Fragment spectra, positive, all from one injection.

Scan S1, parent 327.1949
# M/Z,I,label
73.0286,74,C3H5O2+
81.0337,107,C5H5O+
81.0700,76,C6H9+
89.0597,458,
93.0699,75,C7H9+
95.0126,416,C5H3O2+
95.0491,85,C6H7O+
95.0854,75,C7H11+
105.0698,81,C8H9+
107.0491,117,C7H7O+
107.0854,74,C8H11+
121.0646,231,C8H9O+
133.0858,237,
135.0803,1000,C9H11O+
143.0856,80,C11H11+
145.1011,133,C11H13+
149.0960,112,C10H13O+
151.0752,111,C9H11O2+
163.1117,149,C11H15O+
199.1478,658,C15H19+
309.1841,101,C21H25O2+ (H2O lost)
327.1958,156,C21H27O3+ precursor
Call: Composition C21H27O3+; not identified further. It comes off at 4.3 min.

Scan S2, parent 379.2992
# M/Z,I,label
69.0701,91,C5H9+
81.0335,84,C5H5O+
81.0700,188,C6H9+
93.0699,119,C7H9+
95.0854,297,C7H11+
107.0490,94,C7H7O+
107.0855,83,C8H11+
109.1011,202,C8H13+
121.0648,100,C8H9O+
121.1009,127,C9H13+
123.1167,101,C9H15+
135.0803,619,C9H11O+
135.1165,81,C10H15+
143.0854,188,C11H11+
145.1010,156,C11H13+
159.0804,1000,C11H11O+
163.1114,84,C11H15O+
169.1009,112,C13H13+
171.1166,112,C13H15+
173.0963,114,C12H13O+
183.1163,113,C14H15+
379.2991,216,C27H39O+ precursor
Call: Tentative composition C27H39O+. It comes off at 4.3 min.

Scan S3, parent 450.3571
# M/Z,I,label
81.0700,212,C6H9+
83.0856,150,C6H11+
95.0854,427,C7H11+
97.1011,146,C7H13+
109.1011,282,C8H13+
111.1167,189,C8H15+
117.0698,531,C9H9+
123.1167,214,C9H15+
131.0855,1000,C10H11+
137.1324,258,C10H17+
143.0854,108,C11H11+
151.1481,387,C11H19+
159.0804,566,C11H11O+
171.1167,221,C13H15+
173.0960,236,C12H13O+
201.1272,193,C14H17O+
207.2107,311,C15H27+
335.2727,157,C25H35+
337.2886,125,C25H37+
379.2994,147,C27H39O+ (H9NO3 lost)
395.2940,112,
397.3095,116,C27H41O2+ (2 H2O + NH3 lost)
Call: Composition C27H48NO4+; not identified further. It comes off at 4.3 min.

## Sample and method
Source given for the study: environmental samples
Instrument: Q Exactive
Preparation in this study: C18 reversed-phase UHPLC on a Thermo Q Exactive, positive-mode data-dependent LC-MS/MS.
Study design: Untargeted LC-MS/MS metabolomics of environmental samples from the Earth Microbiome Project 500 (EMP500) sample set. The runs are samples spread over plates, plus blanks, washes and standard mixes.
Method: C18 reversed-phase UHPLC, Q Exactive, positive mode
Project: EMP 500 Metabolomics
MassIVE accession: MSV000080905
